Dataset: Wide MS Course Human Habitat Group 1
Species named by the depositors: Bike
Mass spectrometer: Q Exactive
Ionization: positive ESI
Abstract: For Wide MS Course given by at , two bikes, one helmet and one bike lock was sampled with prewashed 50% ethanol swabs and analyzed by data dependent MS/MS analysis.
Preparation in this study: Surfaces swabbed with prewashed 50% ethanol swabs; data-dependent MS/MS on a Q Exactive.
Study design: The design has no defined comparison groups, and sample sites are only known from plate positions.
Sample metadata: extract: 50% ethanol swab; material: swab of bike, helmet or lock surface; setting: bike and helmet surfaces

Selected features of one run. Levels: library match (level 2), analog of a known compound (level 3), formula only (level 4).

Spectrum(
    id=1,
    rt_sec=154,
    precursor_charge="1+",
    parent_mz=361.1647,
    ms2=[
    (313.1065,132,"C18H17O5+"),
    (189.0910,200,"C12H13O2+"),
    (182.0529,117),
    (181.0853,235,"C10H13O3+"),
    (181.0495,999,"C9H9O4+"),
    (167.0702,430,"C9H11O3+"),
    (165.0547,99,"C9H9O3+"),
    (163.0753,155,"C10H11O2+"),
    (162.0675,222,"C10H10O2+•"),
    (137.0597,122,"C8H9O2+")
]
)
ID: Ion C20H25O6+, likely [M+H]+ of C20H24O6; structure open. Confidence 0.94.

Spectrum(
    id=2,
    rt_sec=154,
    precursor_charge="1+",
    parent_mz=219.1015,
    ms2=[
    (219.1014,999,"C13H15O3+ precursor"),
    (201.0910,340,"C13H13O2+"),
    (190.0942,140),
    (189.0909,853,"C12H13O2+"),
    (177.0909,511,"C11H13O2+"),
    (174.0675,330,"C11H10O2+•"),
    (159.0804,254,"C11H11O+"),
    (157.0647,128,"C11H9O+"),
    (141.0698,130,"C11H9+"),
    (131.0856,216,"C10H11+")
]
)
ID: The ion is C13H15O3+. Possibly formed in the source. Confidence 1.00.

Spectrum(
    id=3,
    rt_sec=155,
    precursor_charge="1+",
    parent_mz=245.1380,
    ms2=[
    (245.1379,705,"C12H21O5+ precursor"),
    (227.1274,227,"C12H19O4+"),
    (189.1120,839,"C9H17O4+"),
    (171.1014,177,"C9H15O3+"),
    (135.0804,106,"C9H11O+"),
    (125.0962,999),
    (107.0858,221,"C8H11+"),
    (97.1016,770,"C7H13+"),
    (83.0861,202,"C6H11+"),
    (81.0704,130,"C6H9+")
]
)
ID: The ion is C12H21O5+. Confidence 0.99.

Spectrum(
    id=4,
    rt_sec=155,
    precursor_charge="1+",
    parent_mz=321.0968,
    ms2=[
    (173.0808,84,"C8H13O4+"),
    (155.0702,693,"C8H11O3+"),
    (149.0233,999),
    (137.0597,143,"C8H9O2+"),
    (111.0807,120,"C7H11O+"),
    (109.0651,206,"C7H9O+"),
    (97.0288,146,"C5H5O2+"),
    (95.0496,223,"C6H7O+"),
    (93.0703,133,"C7H9+"),
    (81.0704,300,"C6H9+")
]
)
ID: Best ion formula, uncertain: C16H17O7+. Confidence 0.65.

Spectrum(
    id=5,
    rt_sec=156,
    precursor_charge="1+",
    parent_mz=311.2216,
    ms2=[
    (277.1216,143),
    (237.0910,128),
    (211.0754,146),
    (151.0389,999,"C8H7O3+"),
    (149.0233,268),
    (129.0547,148,"C6H9O3+"),
    (125.0962,350),
    (109.0651,119,"C7H9O+"),
    (107.0859,120,"C8H11+"),
    (99.0444,180,"C5H7O2+")
]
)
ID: The ion is C18H31O4+. Confidence 0.93.

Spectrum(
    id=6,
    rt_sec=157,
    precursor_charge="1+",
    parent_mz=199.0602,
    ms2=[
    (181.0495,56,"C9H9O4+"),
    (155.0702,253,"C8H11O3+"),
    (141.0499,88),
    (140.0468,999,"C7H8O3+•"),
    (137.0961,70),
    (123.0442,170,"C7H7O2+"),
    (119.0857,52),
    (95.0496,219,"C6H7O+")
]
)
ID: C9H10O5, [M+H]+: Syringic acid or an isomer (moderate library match). COc1cc(C(=O)O)cc(OC)c1O. Belongs to Benzene and substituted derivatives.

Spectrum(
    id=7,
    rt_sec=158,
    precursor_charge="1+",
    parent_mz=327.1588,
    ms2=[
    (327.1584,105,"C20H23O4+ precursor"),
    (295.1325,134,"C19H19O3+"),
    (164.0786,98),
    (163.0752,755,"C10H11O2+"),
    (151.0752,150,"C9H11O2+"),
    (138.0630,104),
    (137.0596,999,"C8H9O2+"),
    (135.0803,86,"C9H11O+"),
    (133.0648,396,"C9H9O+"),
    (131.0492,143,"C9H7O+")
]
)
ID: The ion is C20H23O4+. Confidence 1.00.

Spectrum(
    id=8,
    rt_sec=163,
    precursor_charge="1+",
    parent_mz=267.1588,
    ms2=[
    (267.1586,371,"C15H23O4+ precursor"),
    (249.1483,242,"C15H21O3+"),
    (210.1204,155),
    (209.1171,999,"C12H17O3+"),
    (191.1065,165,"C12H15O2+"),
    (167.1065,120,"C10H15O2+"),
    (149.0960,131,"C10H13O+"),
    (125.0598,171,"C7H9O2+"),
    (121.1013,119,"C9H13+"),
    (101.0600,101,"C5H9O2+")
]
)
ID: The ion is C15H23O4+. Confidence 1.00.

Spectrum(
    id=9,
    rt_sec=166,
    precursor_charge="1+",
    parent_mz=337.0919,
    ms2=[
    (171.0650,477,"C8H11O4+"),
    (155.0702,88,"C8H11O3+"),
    (153.0546,122,"C8H9O3+"),
    (150.0266,110),
    (149.0233,999),
    (129.0547,623,"C6H9O3+"),
    (111.0443,873,"C6H7O2+"),
    (109.0650,107,"C7H9O+"),
    (99.0444,108,"C5H7O2+"),
    (83.0497,165,"C5H7O+")
]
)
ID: Best ion formula, uncertain: C16H17O8+. Another ion of the same compound would help confirm this. Confidence 0.68.

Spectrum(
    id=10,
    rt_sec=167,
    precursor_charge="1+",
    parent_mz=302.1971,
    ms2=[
    (268.1621,213),
    (267.1588,999,"C15H23O4+"),
    (249.1483,538,"C15H21O3+"),
    (210.1205,150),
    (209.1170,919,"C12H17O3+"),
    (189.0156,410),
    (167.1065,241,"C10H15O2+"),
    (163.1116,155,"C11H15O+"),
    (99.0444,142,"C5H7O2+"),
    (97.0652,203,"C6H9O+")
]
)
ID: Ion C15H28NO5+, likely [M+NH4]+ of C15H24O5; structure open. Confidence 0.96.

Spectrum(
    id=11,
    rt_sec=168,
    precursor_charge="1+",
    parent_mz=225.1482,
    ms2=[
    (225.1468,268,"C13H21O3+ precursor"),
    (208.1413,172),
    (207.1378,999,"C13H19O2+"),
    (189.1272,137,"C13H17O+"),
    (167.1066,136,"C10H15O2+"),
    (149.0960,213,"C10H13O+"),
    (137.0960,275,"C9H13O+"),
    (123.0805,147),
    (109.1015,138,"C8H13+"),
    (99.0444,289,"C5H7O2+")
]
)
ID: The ion is C13H21O3+. Confidence 1.00.

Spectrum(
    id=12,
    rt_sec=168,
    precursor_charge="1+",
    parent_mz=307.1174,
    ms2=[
    (149.0232,999),
    (143.0702,571,"C7H11O3+"),
    (141.0909,441,"C8H13O2+"),
    (125.0961,271),
    (125.0598,253,"C7H9O2+"),
    (123.0805,291),
    (99.0444,125,"C5H7O2+"),
    (97.0652,419,"C6H9O+"),
    (95.0859,225,"C7H11+"),
    (81.0704,135,"C6H9+")
]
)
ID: The ion is C16H19O6+. Likely class: Benzene and substituted derivatives. Confidence 0.94.

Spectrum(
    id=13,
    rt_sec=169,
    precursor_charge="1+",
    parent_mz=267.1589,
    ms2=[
    (267.1582,273,"C15H23O4+ precursor"),
    (249.1483,487,"C15H21O3+"),
    (231.1376,194,"C15H19O2+"),
    (209.1171,999,"C12H17O3+"),
    (191.1065,271,"C12H15O2+"),
    (189.1272,198,"C13H17O+"),
    (167.1066,205,"C10H15O2+"),
    (149.0960,196,"C10H13O+"),
    (123.0806,186),
    (99.0444,270,"C5H7O2+")
]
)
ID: The ion is C15H23O4+. Confidence 1.00.

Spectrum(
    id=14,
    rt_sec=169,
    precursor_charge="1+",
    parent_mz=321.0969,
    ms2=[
    (207.0287,170,"C10H7O5+"),
    (155.0701,277,"C8H11O3+"),
    (149.0233,999),
    (139.0752,116,"C8H11O2+"),
    (113.0599,90,"C6H9O2+"),
    (109.0651,244,"C7H9O+"),
    (99.0444,86,"C5H7O2+"),
    (97.0652,431,"C6H9O+"),
    (95.0495,98,"C6H7O+"),
    (81.0704,91,"C6H9+")
]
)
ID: Best ion formula, uncertain: C16H17O7+. Confidence 0.65.

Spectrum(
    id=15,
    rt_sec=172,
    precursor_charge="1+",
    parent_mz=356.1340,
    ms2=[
    (191.0913,118,"C8H15O5+"),
    (174.0842,106),
    (173.0808,999,"C8H13O4+"),
    (167.0338,148,"C8H7O4+"),
    (155.0702,200,"C8H11O3+"),
    (150.0267,91),
    (149.0233,870),
    (127.0754,366,"C7H11O2+"),
    (109.0651,321,"C7H9O+"),
    (81.0705,116,"C6H9+")
]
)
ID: Ion C16H22NO8+, likely [M+NH4]+ of C16H18O8; structure open. Likely class: Carboxylic acids and derivatives. Confidence 0.98.
Candidates for C16H18O8 [M+NH4]+, with the chance of each: O=C(O)CCCC(COC(=O)c1ccccc1C(=O)O)CC(=O)O (in silico), p=0.08; O=C(O)CCCC(COC(=O)c1ccc(C(=O)O)cc1)CC(=O)O (in silico), p=0.03; none of these, p=0.89

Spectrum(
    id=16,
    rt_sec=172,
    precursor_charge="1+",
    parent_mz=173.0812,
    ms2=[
    (155.0704,84,"C8H11O3+"),
    (137.0598,105,"C8H9O2+"),
    (127.0755,374,"C7H11O2+"),
    (113.0600,76,"C6H9O2+"),
    (110.0684,93),
    (109.0651,999,"C7H9O+"),
    (93.0704,65,"C7H9+"),
    (85.0653,299,"C5H9O+"),
    (82.0738,64),
    (81.0705,744,"C6H9+")
]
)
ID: The ion is C8H13O4+. Confidence 1.00. May be an in-source fragment of 15.

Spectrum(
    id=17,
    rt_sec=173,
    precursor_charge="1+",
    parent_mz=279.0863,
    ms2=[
    (150.0266,42),
    (149.0233,404),
    (131.0703,117,"C6H11O3+"),
    (114.0632,80),
    (113.0599,999,"C6H9O2+"),
    (95.0496,51,"C6H7O+"),
    (85.0653,106,"C5H9O+"),
    (83.0497,154,"C5H7O+")
]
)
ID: Best ion formula, uncertain: C14H15O6+. Confidence 0.58.

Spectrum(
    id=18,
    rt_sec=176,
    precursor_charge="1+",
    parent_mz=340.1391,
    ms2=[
    (158.0891,110),
    (157.0858,999,"C8H13O3+"),
    (149.0232,212),
    (139.0753,268,"C8H11O2+"),
    (111.0807,182,"C7H11O+"),
    (97.0652,48,"C6H9O+"),
    (95.0859,84,"C7H11+"),
    (93.0703,71,"C7H9+")
]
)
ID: The ion is C16H22NO7+. Confidence 0.99.

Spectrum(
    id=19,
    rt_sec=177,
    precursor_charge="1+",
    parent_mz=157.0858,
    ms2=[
    (157.0857,299,"C8H13O3+ precursor"),
    (140.0784,58),
    (139.0752,513,"C8H11O2+"),
    (121.0648,98,"C8H9O+"),
    (112.0838,95),
    (111.0806,999,"C7H11O+"),
    (97.0651,253,"C6H9O+"),
    (95.0858,411,"C7H11+"),
    (95.0495,110,"C6H7O+"),
    (93.0703,559,"C7H9+")
]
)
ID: The ion is C8H13O3+. Possibly formed in the source. Confidence 1.00. Possibly an in-source product of 18.

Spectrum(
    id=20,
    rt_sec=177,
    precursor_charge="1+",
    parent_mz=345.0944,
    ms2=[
    (345.0939,999,"C16H18NaO7+ precursor"),
    (198.0816,78),
    (197.0782,685,"C8H14NaO4+"),
    (189.0156,227,"C8H6NaO4+"),
    (182.0527,90),
    (181.0493,84,"C9H9O4+"),
    (179.0679,97,"C8H12NaO3+"),
    (163.0751,249,"C10H11O2+"),
    (137.0596,559,"C8H9O2+"),
    (133.0647,121,"C9H9O+")
]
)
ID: Ion C16H18NaO7+, likely [M+Na]+ of C16H18O7; structure open. Confidence 0.96.
Candidates for C16H18O7 [M+Na]+, with the chance of each: 2-(5-carboxy-2-ethyl-4-oxopentoxy)carbonylbenzoic acid, CCC(COC(=O)c1ccccc1C(=O)O)CC(=O)CC(=O)O, p=0.13; none of these, p=0.87

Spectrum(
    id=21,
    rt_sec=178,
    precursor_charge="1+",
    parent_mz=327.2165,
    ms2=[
    (163.0752,753,"C10H11O2+"),
    (149.0233,274),
    (143.1066,199,"C8H15O2+"),
    (137.0597,999,"C8H9O2+"),
    (133.0648,383,"C9H9O+"),
    (125.0962,408),
    (109.0651,247,"C7H9O+"),
    (107.0858,384,"C8H11+"),
    (99.0444,246,"C5H7O2+"),
    (93.0703,271,"C7H9+")
]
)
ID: Ion C18H31O5+, likely [M+H]+ of C18H30O5; structure open. Confidence 0.93.

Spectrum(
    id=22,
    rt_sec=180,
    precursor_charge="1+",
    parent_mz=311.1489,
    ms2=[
    (207.0285,75),
    (167.0336,166,"C8H7O4+"),
    (151.0388,240,"C8H7O3+"),
    (150.0265,109),
    (149.0232,999),
    (128.1151,106),
    (127.1117,953,"C8H15O+"),
    (110.1047,55),
    (109.1014,530,"C8H13+"),
    (85.0653,80,"C5H9O+")
]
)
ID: Ion C16H23O6+, likely [M+H]+ of C16H22O6; structure open. Likely class: Benzene and substituted derivatives. Confidence 0.99.

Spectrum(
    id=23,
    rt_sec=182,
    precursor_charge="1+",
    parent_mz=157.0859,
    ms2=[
    (157.0859,277,"C8H13O3+ precursor"),
    (149.0233,334),
    (145.0172,102),
    (139.0753,401,"C8H11O2+"),
    (121.0649,142,"C8H9O+"),
    (111.0807,999,"C7H11O+"),
    (97.0652,747,"C6H9O+"),
    (95.0860,486,"C7H11+"),
    (93.0704,808,"C7H9+"),
    (79.0548,111,"C6H7+")
]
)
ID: The ion is C8H13O3+. Possibly formed in the source. Confidence 1.00.

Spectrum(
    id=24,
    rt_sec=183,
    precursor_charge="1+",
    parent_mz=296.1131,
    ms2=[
    (280.0895,93),
    (279.0861,466,"C14H15O6+"),
    (261.0755,168,"C14H13O5+"),
    (207.0286,64,"C10H7O5+"),
    (150.0267,109),
    (149.0233,984),
    (114.0632,79),
    (113.0599,999,"C6H9O2+"),
    (95.0496,153,"C6H7O+"),
    (85.0653,164,"C5H9O+")
]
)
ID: Ion C14H18NO6+, likely [M+NH4]+ of C14H14O6; structure open. Confidence 0.98.

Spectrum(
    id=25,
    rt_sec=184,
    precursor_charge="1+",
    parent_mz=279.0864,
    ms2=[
    (279.0866,72,"C14H15O6+ precursor"),
    (232.1693,53),
    (207.0287,66,"C10H7O5+"),
    (150.0266,107),
    (149.0232,999),
    (114.0632,52),
    (113.0599,617,"C6H9O2+"),
    (95.0495,105,"C6H7O+"),
    (85.0653,131,"C5H9O+")
]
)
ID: Best ion formula, uncertain: C14H15O6+. Confidence 0.58.

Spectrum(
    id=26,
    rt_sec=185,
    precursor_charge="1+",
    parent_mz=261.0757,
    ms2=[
    (150.0267,105),
    (149.0233,999),
    (114.0633,59),
    (113.0600,801,"C6H9O2+"),
    (95.0496,231,"C6H7O+"),
    (85.0653,363)
]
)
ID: Best ion formula, uncertain: C14H13O5+. Confidence 0.64. Co-elutes with 24, which gives this ion as a fragment: possibly formed in the source.

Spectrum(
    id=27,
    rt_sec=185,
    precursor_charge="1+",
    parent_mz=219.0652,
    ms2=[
    (219.0651,490,"C12H11O4+ precursor"),
    (189.0911,96),
    (169.0497,94,"C8H9O4+"),
    (161.0961,69),
    (159.0804,64),
    (149.0233,999),
    (141.0909,72),
    (123.0806,74),
    (111.0443,109,"C6H7O2+"),
    (89.0602,450)
]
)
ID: The ion is C12H11O4+. Likely class: Benzene and substituted derivatives. Confidence 0.98.

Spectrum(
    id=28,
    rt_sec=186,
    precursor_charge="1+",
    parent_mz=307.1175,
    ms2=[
    (219.0650,237,"C12H11O4+"),
    (149.0233,999),
    (141.0909,307,"C8H13O2+"),
    (125.0962,135),
    (123.1169,169,"C9H15+"),
    (123.0806,229),
    (97.0652,167,"C6H9O+"),
    (95.0860,287,"C7H11+"),
    (83.0497,213,"C5H7O+"),
    (81.0705,198,"C6H9+")
]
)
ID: The ion is C16H19O6+. Likely class: Benzene and substituted derivatives. Confidence 0.94.

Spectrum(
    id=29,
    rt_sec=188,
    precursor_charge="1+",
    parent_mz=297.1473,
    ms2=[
    (280.1400,184),
    (279.1372,665,"C19H19O2+"),
    (237.0907,315,"C16H13O2+"),
    (225.0909,410,"C15H13O2+"),
    (212.0787,182),
    (211.0752,999,"C14H11O2+"),
    (149.0233,752),
    (131.0491,312,"C9H7O+"),
    (113.0599,193,"C6H9O2+"),
    (107.0494,271,"C7H7O+")
]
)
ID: Ion C19H21O3+, likely [M+H]+ of C19H20O3; structure open. Confidence 0.95.
Candidates for C19H20O3 [M+H]+, with the chance of each: Acerogenin L, O=C1CCCCc2ccc(cc2)Oc2cc(ccc2O)CC1, p=0.06; Oc1ccc2cc1Oc1ccc(cc1)CCC(O)CCC=C2 (in silico), p=0.04; none of these, p=0.90

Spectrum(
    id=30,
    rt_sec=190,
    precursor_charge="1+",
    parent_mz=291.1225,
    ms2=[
    (167.0338,43,"C8H7O4+"),
    (150.0265,60),
    (149.0232,805),
    (143.1066,70,"C8H15O2+"),
    (126.0995,106),
    (125.0962,999),
    (107.0858,372,"C8H11+"),
    (97.1016,122,"C7H13+"),
    (85.0653,76,"C5H9O+"),
    (81.0704,168,"C6H9+")
]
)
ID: The ion is C16H19O5+. Confidence 0.99.
